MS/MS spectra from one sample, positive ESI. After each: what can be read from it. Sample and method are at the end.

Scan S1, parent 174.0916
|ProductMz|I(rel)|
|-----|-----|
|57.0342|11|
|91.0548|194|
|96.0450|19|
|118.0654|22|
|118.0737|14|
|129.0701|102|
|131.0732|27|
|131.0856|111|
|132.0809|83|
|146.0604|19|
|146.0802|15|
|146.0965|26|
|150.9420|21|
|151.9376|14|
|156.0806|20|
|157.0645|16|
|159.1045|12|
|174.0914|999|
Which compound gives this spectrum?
Ion formula C11H12NO+; adduct and structure open. Estimated probability 1.00. It comes off at 2.6 min.
Assigned peaks: 174.0914 = C11H12NO+ (precursor); 157.0645 = C11H9O+ (loss of NH3); 156.0806 = C11H10N+ (loss of H2O); 146.0965 = C10H12N+ (loss of CO); 146.0604 = C9H8NO+ (loss of C2H4); 132.0809 = C9H10N+ (loss of C2H2O); 131.0856 = C10H11+ (loss of HNCO); 129.0701 = C10H9+ (loss of CH3NO); 118.0654 = C8H8N+ (loss of C3H4O); 96.0450 = C5H6NO+ (loss of C6H6); 91.0548 = C7H7+ (loss of C4H5NO); 57.0342 = C3H5O+

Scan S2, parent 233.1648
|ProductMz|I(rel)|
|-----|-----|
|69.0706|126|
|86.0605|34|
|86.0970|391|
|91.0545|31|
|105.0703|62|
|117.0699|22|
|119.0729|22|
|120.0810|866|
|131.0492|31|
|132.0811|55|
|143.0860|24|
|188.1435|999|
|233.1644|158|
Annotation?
Ion formula C14H21N2O+; adduct and structure open. Class: Carboxylic acids and derivatives. Possibly formed in the source. Estimated probability 0.99. It comes off at 2.6 min.
Assigned peaks: 233.1644 = C14H21N2O+ (precursor); 188.1435 = C13H18N+ (loss of CH3NO); 132.0811 = C9H10N+; 120.0810 = C8H10N+; 105.0703 = C8H9+; 86.0970 = C5H12N+; 69.0706 = C5H9+

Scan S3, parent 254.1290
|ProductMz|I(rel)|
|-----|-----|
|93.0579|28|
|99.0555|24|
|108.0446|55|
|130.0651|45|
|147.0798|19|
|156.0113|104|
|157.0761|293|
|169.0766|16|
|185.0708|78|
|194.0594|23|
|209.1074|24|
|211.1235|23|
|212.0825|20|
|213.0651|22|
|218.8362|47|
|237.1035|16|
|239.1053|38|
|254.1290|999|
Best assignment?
Ion C15H16N3O+, likely [M+H]+ of C15H15N3O; structure open. Estimated probability 0.96. It comes off at 3.0 min.
Assigned peaks: 254.1290 = C15H16N3O+ (precursor); 239.1053 = C14H13N3O+•; 237.1035 = C15H13N2O+ (loss of NH3); 212.0825 = C12H10N3O+ (loss of C3H6); 211.1235 = C14H15N2+ (loss of HNCO); 209.1074 = C14H13N2+ (loss of CH3NO); 185.0708 = C11H9N2O+ (loss of C4H7N); 169.0766 = C11H9N2+ (loss of C4H7NO); 157.0761 = C10H9N2+ (loss of C5H7NO); 147.0798 = C10H11O+; 130.0651 = C9H8N+; 108.0446 = C6H6NO+; 99.0555 = C4H7N2O+
Chance of each structure for C15H15N3O [M+H]+: CC(C)c1nc(O)c(C=C2C=Nc3ccccc32)[nH]1 (44%); not listed (56%)

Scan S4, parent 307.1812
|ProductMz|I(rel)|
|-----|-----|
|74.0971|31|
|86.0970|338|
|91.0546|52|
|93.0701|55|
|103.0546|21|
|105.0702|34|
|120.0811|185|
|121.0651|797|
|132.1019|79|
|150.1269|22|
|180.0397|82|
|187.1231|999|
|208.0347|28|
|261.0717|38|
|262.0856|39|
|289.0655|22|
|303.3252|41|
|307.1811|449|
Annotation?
Ion formula C20H23N2O+; adduct and structure open. Estimated probability 0.99. It comes off at 2.7 min.
Assigned peaks: 307.1811 = C20H23N2O+ (precursor); 187.1231 = C12H15N2+; 121.0651 = C8H9O+; 120.0811 = C8H10N+; 93.0701 = C7H9+; 91.0546 = C7H7+; 86.0970 = C5H12N+

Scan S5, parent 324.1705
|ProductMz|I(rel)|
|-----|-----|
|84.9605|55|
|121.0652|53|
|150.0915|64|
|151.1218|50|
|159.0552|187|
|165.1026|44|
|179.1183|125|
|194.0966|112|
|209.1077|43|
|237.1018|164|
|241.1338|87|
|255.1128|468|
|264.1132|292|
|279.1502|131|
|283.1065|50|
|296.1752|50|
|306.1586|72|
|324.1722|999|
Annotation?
Ion C19H22N3O2+, likely [M+H]+ of C19H21N3O2; structure open. Estimated probability 0.95. It comes off at 2.9 min.
Assigned peaks: 324.1722 = C19H22N3O2+ (precursor); 279.1502 = C18H19N2O+ (loss of CH3NO); 264.1132 = C16H14N3O+ (loss of C3H8O); 255.1128 = C15H15N2O2+ (loss of C4H7N); 241.1338 = C15H17N2O+ (loss of C4H5NO); 237.1018 = C15H13N2O+ (loss of C4H9NO); 209.1077 = C14H13N2+; 194.0966 = C14H12N+; 179.1183 = C10H15N2O+; 165.1026 = C9H13N2O+; 159.0552 = C9H7N2O+; 150.0915 = C9H12NO+; 121.0652 = C8H9O+
Chance of each structure for C19H21N3O2 [M+H]+: CCCNC(=O)c1cc(C(=O)N2CCCc3ccccc32)ccn1 (7%); CCCNC(=O)c1cc(C(=O)N2c3ccccc3CC2C)ccn1 (5%); CCCNC(=O)c1cc(C(=O)N2CCc3ccccc3C2)ccn1 (5%); not listed (83%)

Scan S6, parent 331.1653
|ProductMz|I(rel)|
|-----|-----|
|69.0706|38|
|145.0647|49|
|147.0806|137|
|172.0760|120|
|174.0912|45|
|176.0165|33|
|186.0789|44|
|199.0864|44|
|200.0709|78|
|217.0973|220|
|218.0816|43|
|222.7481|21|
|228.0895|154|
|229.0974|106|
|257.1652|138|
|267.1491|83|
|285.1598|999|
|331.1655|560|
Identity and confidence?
Ion formula C18H23N2O4+; adduct and structure open. Class: Carboxylic acids and derivatives. Estimated probability 1.00. It comes off at 2.7 min.
Assigned peaks: 331.1655 = C18H23N2O4+ (precursor); 285.1598 = C17H21N2O2+ (loss of CH2O2); 267.1491 = C17H19N2O+ (loss of CH2O2 + H2O); 257.1652 = C16H21N2O+ (loss of C2H2O3); 229.0974 = C13H13N2O2+; 228.0895 = C13H12N2O2+•; 218.0816 = C12H12NO3+; 217.0973 = C12H13N2O2+; 200.0709 = C12H10NO2+; 199.0864 = C12H11N2O+; 174.0912 = C11H12NO+; 172.0760 = C11H10NO+; 147.0806 = C10H11O+; 145.0647 = C10H9O+

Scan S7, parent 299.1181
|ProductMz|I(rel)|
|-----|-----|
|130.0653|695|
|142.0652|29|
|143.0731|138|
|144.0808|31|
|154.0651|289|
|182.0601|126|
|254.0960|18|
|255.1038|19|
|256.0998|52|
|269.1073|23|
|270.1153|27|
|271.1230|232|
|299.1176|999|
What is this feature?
Tentative composition C20H15N2O+. Estimated probability 0.75. It comes off at 2.9 min.
Assigned peaks: 299.1176 = C20H15N2O+ (precursor); 271.1230 = C19H15N2+ (loss of CO); 182.0601 = C12H8NO+; 154.0651 = C11H8N+; 144.0808 = C10H10N+; 143.0731 = C10H9N+•; 142.0652 = C10H8N+; 130.0653 = C9H8N+

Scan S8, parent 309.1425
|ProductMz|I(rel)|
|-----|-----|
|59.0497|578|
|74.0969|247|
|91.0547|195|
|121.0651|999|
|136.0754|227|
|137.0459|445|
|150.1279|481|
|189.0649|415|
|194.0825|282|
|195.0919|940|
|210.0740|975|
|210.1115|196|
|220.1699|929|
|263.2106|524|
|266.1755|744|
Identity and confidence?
Ion C13H22N2NaO5+, likely [M+Na]+ of C13H22N2O5; structure open. Class: Carboxylic acids and derivatives. Another ion of the same compound would help confirm this. Estimated probability 0.92. It comes off at 2.7 min.
Assigned peaks: 210.0740 = C8H13NNaO4+ (loss of C5H9NO); 194.0825 = C10H12NO3+; 150.1279 = C10H16N+; 136.0754 = C8H10NO+; 121.0651 = C8H9O+; 91.0547 = C7H7+; 74.0969 = C4H12N+; 59.0497 = C3H7O+

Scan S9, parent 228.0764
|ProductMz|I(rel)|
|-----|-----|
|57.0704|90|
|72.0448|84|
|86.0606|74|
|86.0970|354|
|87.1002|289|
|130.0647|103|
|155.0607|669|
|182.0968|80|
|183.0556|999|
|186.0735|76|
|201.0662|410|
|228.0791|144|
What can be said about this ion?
Ion C12H10N3O2+, likely [M+H]+ of C12H9N3O2; structure open. Estimated probability 0.90. It comes off at 2.8 min.
Assigned peaks: 228.0791 = C12H10N3O2+ (precursor); 201.0662 = C11H9N2O2+ (loss of HCN); 183.0556 = C11H7N2O+ (loss of CH3NO); 155.0607 = C10H7N2+ (loss of C2H3NO2); 130.0647 = C9H8N+ (loss of C3H2N2O2)
Chance of each structure for C12H9N3O2 [M+H]+: 3-amino-4-(1H-indol-3-yl)-1H-pyrrole-2,5-dione, NC1=C(c2c[nH]c3ccccc23)C(=O)NC1=O (19%); 1-oxo-2,9-dihydropyrido[3,4-b]indole-3-carboxamide, NC(=O)c1cc2c([nH]c3ccccc32)c(=O)[nH]1 (13%); NC(=O)c1nccc2c1[nH]c1ccc(O)cc12 (in silico) (4%); NC(=O)c1nccc2c1[nH]c1c(O)cccc12 (in silico) (4%); not listed (60%)

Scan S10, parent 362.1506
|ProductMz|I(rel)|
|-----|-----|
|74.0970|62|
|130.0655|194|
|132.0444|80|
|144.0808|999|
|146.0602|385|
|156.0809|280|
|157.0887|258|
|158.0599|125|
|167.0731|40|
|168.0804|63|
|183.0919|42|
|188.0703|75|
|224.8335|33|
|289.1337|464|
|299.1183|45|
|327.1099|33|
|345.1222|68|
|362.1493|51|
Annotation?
Ion C21H20N3O3+, likely [M+H]+ of C21H19N3O3; structure open. Class: Harmala alkaloids. Estimated probability 0.99. It comes off at 2.8 min.
Assigned peaks: 362.1493 = C21H20N3O3+ (precursor); 299.1183 = C20H15N2O+ (loss of CH5NO2); 289.1337 = C19H17N2O+ (loss of C2H3NO2); 188.0703 = C11H10NO2+; 183.0919 = C12H11N2+; 168.0804 = C12H10N+; 158.0599 = C10H8NO+; 157.0887 = C11H11N+•; 156.0809 = C11H10N+; 146.0602 = C9H8NO+; 144.0808 = C10H10N+; 132.0444 = C8H6NO+; 130.0655 = C9H8N+
Chance of each structure for C21H19N3O3 [M+H]+: Indole-3-acetyl-L-tryptophan, O=C(Cc1c[nH]c2ccccc12)NC(Cc1c[nH]c2ccccc12)C(=O)O (12%); O=C(O)C1Cc2c([nH]c3ccccc23)C(Cc2c[nH]c3ccc(O)cc23)N1 (in silico) (8%); O=C(O)C1Cc2c([nH]c3ccccc23)C(Cc2c(O)[nH]c3ccccc23)N1 (in silico) (3%); not listed (77%)

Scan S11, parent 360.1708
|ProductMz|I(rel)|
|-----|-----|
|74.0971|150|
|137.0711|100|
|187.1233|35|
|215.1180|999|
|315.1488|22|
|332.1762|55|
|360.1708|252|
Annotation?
Ion C22H22N3O2+, likely [M+H]+ of C22H21N3O2; structure open. Estimated probability 0.81. It comes off at 2.7 min.
Assigned peaks: 360.1708 = C22H22N3O2+ (precursor); 332.1762 = C21H22N3O+ (loss of CO); 215.1180 = C13H15N2O+; 137.0711 = C7H9N2O+; 74.0971 = C4H12N+

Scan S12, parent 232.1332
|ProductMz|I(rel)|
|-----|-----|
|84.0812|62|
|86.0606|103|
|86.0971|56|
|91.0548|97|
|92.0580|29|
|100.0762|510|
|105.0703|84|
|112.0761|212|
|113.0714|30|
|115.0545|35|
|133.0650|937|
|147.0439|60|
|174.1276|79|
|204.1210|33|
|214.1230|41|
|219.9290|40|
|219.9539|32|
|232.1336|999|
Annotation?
Ion C14H18NO2+, likely [M+H]+ of C14H17NO2; structure open. Estimated probability 0.86. It comes off at 2.7 min.
Assigned peaks: 232.1336 = C14H18NO2+ (precursor); 214.1230 = C14H16NO+ (loss of H2O); 174.1276 = C12H16N+ (loss of C2H2O2); 147.0439 = C9H7O2+ (loss of C5H11N); 133.0650 = C9H9O+ (loss of C5H9NO); 112.0761 = C6H10NO+; 105.0703 = C8H9+; 100.0762 = C5H10NO+; 91.0548 = C7H7+; 86.0971 = C5H12N+; 86.0606 = C4H8NO+; 84.0812 = C5H10N+
Chance of each structure for C14H17NO2 [M+H]+: CC(C)=CC(=O)NC1c2ccccc2CC1O (7%); CC=C(C)C(=O)NC1c2ccccc2CC1O (6%); O=C(NC1c2ccccc2CC1O)C1CCC1 (5%); CC1(C(=O)NC2c3ccccc3CC2O)CC1 (4%); not listed (78%)

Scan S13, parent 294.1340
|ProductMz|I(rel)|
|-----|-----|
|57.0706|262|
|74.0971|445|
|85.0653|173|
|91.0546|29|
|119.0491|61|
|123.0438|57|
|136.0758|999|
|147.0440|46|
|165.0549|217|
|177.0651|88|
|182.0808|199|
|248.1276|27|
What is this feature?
Ion C15H20NO5+, likely [M+H]+ of C15H19NO5; structure open. Class: Carboxylic acids and derivatives. Estimated probability 0.98. It comes off at 3.0 min.
Assigned peaks: 182.0808 = C9H12NO3+; 165.0549 = C9H9O3+; 147.0440 = C9H7O2+; 136.0758 = C8H10NO+; 123.0438 = C7H7O2+; 119.0491 = C8H7O+; 85.0653 = C5H9O+; 74.0971 = C4H12N+; 57.0706 = C4H9+

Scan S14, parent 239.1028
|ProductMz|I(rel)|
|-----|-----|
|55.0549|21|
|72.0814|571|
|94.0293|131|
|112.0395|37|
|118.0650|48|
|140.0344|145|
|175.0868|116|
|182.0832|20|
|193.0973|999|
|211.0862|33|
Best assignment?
Ion C11H15N2O4+, likely [M+H]+ of C11H14N2O4; structure open. Class: Carboxylic acids and derivatives. Estimated probability 1.00. It comes off at 3.0 min.
Assigned peaks: 193.0973 = C10H13N2O2+ (loss of CH2O2); 175.0868 = C10H11N2O+ (loss of CH2O2 + H2O); 140.0344 = C6H6NO3+ (loss of C5H9NO); 118.0650 = C8H8N+; 94.0293 = C5H4NO+; 72.0814 = C4H10N+
Chance of each structure for C11H14N2O4 [M+H]+: CC(C)C(NC(=O)c1cccc(=O)[nH]1)C(=O)O (8%); CC(C)C(NC(=O)c1ccc[nH]c1=O)C(=O)O (5%); not listed (87%)

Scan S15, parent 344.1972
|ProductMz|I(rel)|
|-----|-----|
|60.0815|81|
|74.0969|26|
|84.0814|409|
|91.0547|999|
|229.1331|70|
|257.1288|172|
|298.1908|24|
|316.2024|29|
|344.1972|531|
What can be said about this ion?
Ion formula C19H26N3O3+; adduct and structure open. Estimated probability 0.99. It comes off at 2.7 min.
Assigned peaks: 344.1972 = C19H26N3O3+ (precursor); 257.1288 = C15H17N2O2+ (loss of C4H9NO); 229.1331 = C14H17N2O+; 91.0547 = C7H7+; 84.0814 = C5H10N+; 60.0815 = C3H10N+

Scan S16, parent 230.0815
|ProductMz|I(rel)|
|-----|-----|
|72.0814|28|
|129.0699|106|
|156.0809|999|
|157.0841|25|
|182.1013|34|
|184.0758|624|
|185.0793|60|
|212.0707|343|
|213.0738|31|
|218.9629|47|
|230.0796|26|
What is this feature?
Level 4: C13H11NO3 | [M+H]+. It comes off at 2.7 min.
Assigned peaks: 230.0796 = C13H12NO3+ (precursor); 212.0707 = C13H10NO2+ (loss of H2O); 184.0758 = C12H10NO+ (loss of CH2O2); 156.0809 = C11H10N+ (loss of C2H2O3); 129.0699 = C10H9+

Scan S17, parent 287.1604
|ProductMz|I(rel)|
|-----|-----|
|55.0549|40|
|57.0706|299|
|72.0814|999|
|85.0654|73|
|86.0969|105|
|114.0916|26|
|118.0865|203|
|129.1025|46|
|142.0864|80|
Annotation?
Ion C13H23N2O5+, likely [M+H]+ of C13H22N2O5; structure open. Class: Carboxylic acids and derivatives. Estimated probability 0.99. It comes off at 2.7 min.
Assigned peaks: 142.0864 = C7H12NO2+; 129.1025 = C6H13N2O+; 118.0865 = C5H12NO2+; 86.0969 = C5H12N+; 85.0654 = C5H9O+; 72.0814 = C4H10N+; 57.0706 = C4H9+; 55.0549 = C4H7+

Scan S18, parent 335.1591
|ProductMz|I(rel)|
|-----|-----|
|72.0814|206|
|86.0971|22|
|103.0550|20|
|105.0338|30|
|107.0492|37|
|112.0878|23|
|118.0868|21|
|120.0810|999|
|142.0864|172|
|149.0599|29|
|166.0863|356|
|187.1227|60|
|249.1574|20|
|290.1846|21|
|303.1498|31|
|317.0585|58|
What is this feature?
Ion C17H23N2O5+, likely [M+H]+ of C17H22N2O5; structure open. Class: Carboxylic acids and derivatives. Estimated probability 0.97. It comes off at 2.9 min.
Assigned peaks: 187.1227 = C12H15N2+; 166.0863 = C9H12NO2+; 142.0864 = C7H12NO2+; 120.0810 = C8H10N+; 72.0814 = C4H10N+
Chance of each structure for C17H22N2O5 [M+H]+: CC(=O)C(=O)NC(C(=O)NC(Cc1ccccc1)C(=O)O)C(C)C (in silico) (20%); not listed (80%)

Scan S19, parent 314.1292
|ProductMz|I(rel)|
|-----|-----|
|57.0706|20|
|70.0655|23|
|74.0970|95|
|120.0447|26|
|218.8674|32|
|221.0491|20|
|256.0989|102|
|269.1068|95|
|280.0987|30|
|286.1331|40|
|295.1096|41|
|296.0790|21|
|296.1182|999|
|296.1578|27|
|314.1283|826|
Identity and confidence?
Ion C20H16N3O+, likely [M+H]+ of C20H15N3O; structure open. Estimated probability 0.91. It comes off at 2.7 min.
Assigned peaks: 314.1283 = C20H16N3O+ (precursor); 296.1182 = C20H14N3+ (loss of H2O)

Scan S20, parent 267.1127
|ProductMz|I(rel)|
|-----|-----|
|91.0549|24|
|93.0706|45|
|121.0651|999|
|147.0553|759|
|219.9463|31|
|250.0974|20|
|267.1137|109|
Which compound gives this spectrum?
Ion C16H15N2O2+, likely [M+H]+ of C16H14N2O2; structure open. Estimated probability 0.89. It comes off at 2.8 min.
Assigned peaks: 267.1137 = C16H15N2O2+ (precursor); 147.0553 = C8H7N2O+; 121.0651 = C8H9O+; 93.0706 = C7H9+
Chance of each structure for C16H14N2O2 [M+H]+: O=c1c2ccccc2ncn1CCc1ccc(O)cc1 (in silico) (14%); 3-[2-(4-hydroxyphenyl)ethylimino]-1H-indol-2-one, O=C1Nc2ccccc2C1=NCCc1ccc(O)cc1 (6%); 4-(2-quinazolin-4-yloxyethyl)phenol, Oc1ccc(CCOc2ncnc3ccccc23)cc1 (4%); not listed (76%)

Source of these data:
Species: Bacillus subtilis
Sample: treatment: untreated control
Title: ChemProp2-Xenobiotic Metabolism
Repository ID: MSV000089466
